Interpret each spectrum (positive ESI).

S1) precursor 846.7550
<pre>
95.0854 Th, 26.2 <C7H11+>
109.1013 Th, 17.6 <C8H13+>
123.1170 Th, 14.2 <C9H15+>
237.2216 Th, 13.2 <C16H29O+>
263.2374 Th, 14.1 <C18H31O+>
547.4731 Th, 49.2 <C35H63O4+>
549.4888 Th, 100.0 <C35H65O4+>
573.4890 Th, 57.0 <C37H65O4+>
575.5040 Th, 65.9 <C37H67O4+>
601.5201 Th, 34.0 <C39H69O4+>
</pre>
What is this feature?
Lipid: TG 50:3 (C53H96O6, [M+NH4]+). RT = 1626 s

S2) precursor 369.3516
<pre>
109.1012 Th, 5.3 <C8H13+>
135.1170 Th, 9.7 <C10H15+>
147.1171 Th, 11.8 <C11H15+>
149.1328 Th, 6.5 <C11H17+>
161.1327 Th, 14.4 <C12H17+>
175.1483 Th, 7.7 <C13H19+>
243.2112 Th, 5.3 <C18H27+>
257.2268 Th, 5.5 <C19H29+>
259.2426 Th, 5.3 <C19H31+>
369.3521 Th, 100.0 <C27H45+ precursor>
</pre>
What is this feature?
The ion is C27H45+. RT = 1720 s

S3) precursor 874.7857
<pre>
573.5374 Th, 3.7
575.5397 Th, 69.2 <C38H71O3+>
576.2039 Th, 1.7
577.5179 Th, 67.3 <C37H69O4+>
579.5617 Th, 1.4
601.5071 Th, 100.0 <C38H67NO4+•>
602.1968 Th, 1.8
603.5199 Th, 9.8
839.7741 Th, 8.8
857.7943 Th, 58.3
</pre>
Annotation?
The ion is C55H104NO6+. RT = 1661 s

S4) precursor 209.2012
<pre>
100.1120 Th, 10.7 <C6H14N+>
124.1123 Th, 0.9 <C8H14N+ (C5H11N lost)>
139.1233 Th, 3.8 <C8H15N2+ (C5H10 lost)>
152.1437 Th, 1.1 <C10H18N+ (C3H7N lost)>
153.1390 Th, 1.5 <C9H17N2+ (C4H8 lost)>
166.1594 Th, 0.7 <C11H20N+ (C2H5N lost)>
182.1907 Th, 6.9 <C12H24N+ (HCN lost)>
209.2016 Th, 100.0 <C13H25N2+ precursor>
</pre>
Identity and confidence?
C13H25N2+; most likely C13H24N2 as [M+H]+. No structure assigned. RT = 1747 s

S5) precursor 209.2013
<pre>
100.1121 Th, 10.2 <C6H14N+>
124.1123 Th, 0.9 <C8H14N+ (C5H11N lost)>
139.1233 Th, 3.9 <C8H15N2+ (C5H10 lost)>
152.1438 Th, 1.5 <C10H18N+ (C3H7N lost)>
153.1389 Th, 1.6 <C9H17N2+ (C4H8 lost)>
166.1593 Th, 0.7 <C11H20N+ (C2H5N lost)>
182.1908 Th, 6.5 <C12H24N+ (HCN lost)>
209.2016 Th, 100.0 <C13H25N2+ precursor>
</pre>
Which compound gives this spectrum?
C13H25N2+; most likely C13H24N2 as [M+H]+. No structure assigned. RT = 1793 s

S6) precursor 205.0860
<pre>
108.0860 Th, 2.7
121.0957 Th, 10.7
135.1699 Th, 6.9
144.1016 Th, 3.3
145.0658 Th, 34.5 <C10H9O+ (C2H4O2 lost)>
149.0595 Th, 100.0 <C9H9O2+ (C3H4O lost)>
159.1111 Th, 4.2
161.0975 Th, 5.8
161.9540 Th, 7.8
164.0710 Th, 36.1
</pre>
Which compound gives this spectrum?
The ion is C12H13O3+. RT = 1603 s

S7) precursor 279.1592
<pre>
120.8475 Th, 2.3
145.0015 Th, 1.9
149.0235 Th, 100.0 <C8H5O3+>
186.8547 Th, 1.5
207.1662 Th, 1.7
251.2178 Th, 2.2
</pre>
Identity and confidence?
C16H23O4+; most likely C16H22O4 as [M+H]+. No structure assigned. RT = 1614 s.
Ranked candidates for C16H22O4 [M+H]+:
- Diisobutyl phthalate, CC(C)COC(=O)c1ccccc1C(=O)OCC(C)C (30%)
- Dibutyl phthalate, CCCCOC(=O)c1ccccc1C(=O)OCCCC (8%)
- Octyl hydrogen phthalate, CCCCCCCCOC(=O)c1ccccc1C(=O)O (6%)
- something else (56%)

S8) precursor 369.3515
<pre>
109.1013 Th, 6.8 <C8H13+>
135.1172 Th, 10.8 <C10H15+>
147.1172 Th, 14.0 <C11H15+>
149.1328 Th, 6.1 <C11H17+>
161.1328 Th, 14.4 <C12H17+>
175.1484 Th, 6.9 <C13H19+>
215.1798 Th, 5.5 <C16H23+>
243.2112 Th, 6.4 <C18H27+>
259.2425 Th, 6.1 <C19H31+>
369.3523 Th, 100.0 <C27H45+ precursor>
</pre>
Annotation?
The ion is C27H45+. Likely class: Steroids and steroid derivatives. RT = 1680 s

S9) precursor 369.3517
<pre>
109.1013 Th, 6.2 <C8H13+>
135.1171 Th, 10.7 <C10H15+>
147.1172 Th, 13.3 <C11H15+>
149.1327 Th, 6.9 <C11H17+>
161.1328 Th, 15.3 <C12H17+>
175.1484 Th, 8.1 <C13H19+>
215.1798 Th, 5.5 <C16H23+>
243.2112 Th, 6.3 <C18H27+>
259.2425 Th, 5.4 <C19H31+>
369.3521 Th, 100.0 <C27H45+ precursor>
</pre>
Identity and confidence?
The ion is C27H45+. RT = 1733 s

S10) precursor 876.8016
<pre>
95.0854 Th, 12.7 <C7H11+>
109.1013 Th, 9.6 <C8H13+>
121.1013 Th, 6.5 <C9H13+>
135.1171 Th, 6.8 <C10H15+>
239.2376 Th, 6.0 <C16H31O+>
265.2530 Th, 14.8 <C18H33O+>
575.5048 Th, 19.5 <C37H67O4+>
577.5201 Th, 100.0 <C37H69O4+>
579.5355 Th, 17.3 <C37H71O4+>
603.5359 Th, 65.9 <C39H71O4+>
</pre>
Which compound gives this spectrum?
triacylglycerol; TG 52:2; C55H102O6; [M+NH4]+. Sum composition; the individual chains are not resolved. RT = 1686 s

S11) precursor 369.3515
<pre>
109.1013 Th, 6.6 <C8H13+>
135.1171 Th, 10.9 <C10H15+>
147.1171 Th, 13.6 <C11H15+>
149.1328 Th, 5.8 <C11H17+>
161.1327 Th, 14.4 <C12H17+>
175.1484 Th, 6.9 <C13H19+>
215.1797 Th, 5.5 <C16H23+>
243.2112 Th, 6.2 <C18H27+>
259.2424 Th, 6.3 <C19H31+>
369.3521 Th, 100.0 <C27H45+ precursor>
</pre>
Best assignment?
The ion is C27H45+. RT = 1670 s

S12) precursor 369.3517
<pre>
109.1012 Th, 6.7 <C8H13+>
135.1171 Th, 11.0 <C10H15+>
147.1171 Th, 13.7 <C11H15+>
149.1327 Th, 6.7 <C11H17+>
161.1327 Th, 15.0 <C12H17+>
175.1483 Th, 7.4 <C13H19+>
215.1796 Th, 5.5 <C16H23+>
243.2111 Th, 6.3 <C18H27+>
259.2424 Th, 5.7 <C19H31+>
369.3520 Th, 100.0 <C27H45+ precursor>
</pre>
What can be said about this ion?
The ion is C27H45+. RT = 1743 s

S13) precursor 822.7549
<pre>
95.0854 Th, 15.2 <C7H11+>
109.1012 Th, 11.0 <C8H13+>
123.1169 Th, 7.4 <C9H15+>
211.2059 Th, 7.1 <C14H27O+>
239.2372 Th, 9.7 <C16H31O+>
265.2529 Th, 8.5 <C18H33O+>
523.4725 Th, 61.0 <C33H63O4+>
549.4886 Th, 100.0 <C35H65O4+>
551.5040 Th, 23.3 <C35H67O4+>
577.5197 Th, 53.5 <C37H69O4+>
</pre>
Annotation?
Lipid: TG 48:1 (C51H96O6, [M+NH4]+). RT = 1653 s

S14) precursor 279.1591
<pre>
107.8516 Th, 1.7
111.0794 Th, 1.5
118.9185 Th, 1.7
130.9278 Th, 1.3
149.0236 Th, 100.0 <C8H5O3+>
160.8364 Th, 1.4
279.1557 Th, 6.3
</pre>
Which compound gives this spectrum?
C16H23O4+; most likely C16H22O4 as [M+H]+. No structure assigned. Likely class: Benzene and substituted derivatives. RT = 1813 s.
Ranked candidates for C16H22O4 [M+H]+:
- Dibutyl phthalate, CCCCOC(=O)c1ccccc1C(=O)OCCCC (35%)
- Diisobutyl phthalate, CC(C)COC(=O)c1ccccc1C(=O)OCC(C)C (7%)
- Octyl hydrogen phthalate, CCCCCCCCOC(=O)c1ccccc1C(=O)O (7%)
- something else (51%)

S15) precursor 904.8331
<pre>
95.0854 Th, 11.6 <C7H11+>
97.1011 Th, 6.4 <C7H13+>
109.1013 Th, 9.2 <C8H13+>
121.1013 Th, 6.5 <C9H13+>
135.1171 Th, 7.1 <C10H15+>
247.2426 Th, 5.7 <C18H31+>
265.2532 Th, 16.2 <C18H33O+>
603.5362 Th, 61.2 <C39H71O4+>
605.5510 Th, 100.0 <C39H73O4+>
607.5677 Th, 5.5 <C39H75O4+>
</pre>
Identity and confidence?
triacylglycerol; TG 54:2; C57H106O6; [M+NH4]+. RT = 1712 s

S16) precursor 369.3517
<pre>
95.0854 Th, 8.0 <C7H11+>
109.1012 Th, 11.1 <C8H13+>
135.1171 Th, 15.9 <C10H15+>
147.1171 Th, 22.0 <C11H15+>
149.1326 Th, 8.4 <C11H17+>
161.1327 Th, 21.1 <C12H17+>
175.1483 Th, 9.9 <C13H19+>
215.1796 Th, 7.8 <C16H23+>
259.2423 Th, 8.2 <C19H31+>
369.3520 Th, 100.0 <C27H45+ precursor>
</pre>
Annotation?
The ion is C27H45+. Likely class: Steroids and steroid derivatives. RT = 1652 s

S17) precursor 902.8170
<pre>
95.0854 Th, 12.6 <C7H11+>
97.1010 Th, 6.5 <C7H13+>
109.1012 Th, 10.3 <C8H13+>
121.1012 Th, 10.7 <C9H13+>
135.1171 Th, 11.1 <C10H15+>
247.2425 Th, 8.0 <C18H31+>
265.2530 Th, 23.6 <C18H33O+>
339.2902 Th, 6.5 <C21H39O3+>
603.5358 Th, 100.0 <C39H71O4+>
604.5385 Th, 82.7
</pre>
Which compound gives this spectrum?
Lipid: TG 54:3 (C57H104O6, [M+NH4]+). Only the total of carbons and double bonds is known. RT = 1678 s

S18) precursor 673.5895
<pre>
95.0855 Th, 3.4
109.1013 Th, 4.0
135.1171 Th, 5.3 <C10H15+>
147.1171 Th, 10.3 <C11H15+>
149.1328 Th, 5.1 <C11H17+>
161.1328 Th, 10.0 <C12H17+>
175.1479 Th, 4.7 <C13H19+>
305.2455 Th, 100.0 <C18H34NaO2+>
369.3521 Th, 29.0 <C27H45+>
673.5907 Th, 79.3 <C45H78NaO2+ precursor>
</pre>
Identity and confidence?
C45H78NaO2+; most likely C45H78O2 as [M+Na]+. No structure assigned. Likely class: Steroids and steroid derivatives. RT = 1743 s

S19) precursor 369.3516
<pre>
109.1014 Th, 6.4 <C8H13+>
135.1173 Th, 10.7 <C10H15+>
147.1173 Th, 13.7 <C11H15+>
149.1329 Th, 6.7 <C11H17+>
161.1329 Th, 15.0 <C12H17+>
175.1485 Th, 7.1 <C13H19+>
215.1800 Th, 5.6 <C16H23+>
243.2114 Th, 6.2 <C18H27+>
259.2428 Th, 5.4 <C19H31+>
369.3525 Th, 100.0 <C27H45+ precursor>
</pre>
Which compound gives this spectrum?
The ion is C27H45+. Likely class: Steroids and steroid derivatives. RT = 1694 s

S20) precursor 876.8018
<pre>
95.0855 Th, 11.3 <C7H11+>
97.1009 Th, 4.7 <C7H13+>
109.1013 Th, 7.6 <C8H13+>
121.1014 Th, 7.3 <C9H13+>
135.1172 Th, 6.0 <C10H15+>
247.2418 Th, 4.2 <C18H31+>
265.2534 Th, 14.7 <C18H33O+>
339.2872 Th, 4.3
577.5199 Th, 100.0 <C37H69O4+>
603.5359 Th, 44.0 <C39H71O4+>
</pre>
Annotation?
[M+NH4]+ of TG 52:2, C55H102O6 (rule-based lipid annotation). Sum composition; the individual chains are not resolved. RT = 1678 s

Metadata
Mass spectrometer: LTQ Velos ETD
Study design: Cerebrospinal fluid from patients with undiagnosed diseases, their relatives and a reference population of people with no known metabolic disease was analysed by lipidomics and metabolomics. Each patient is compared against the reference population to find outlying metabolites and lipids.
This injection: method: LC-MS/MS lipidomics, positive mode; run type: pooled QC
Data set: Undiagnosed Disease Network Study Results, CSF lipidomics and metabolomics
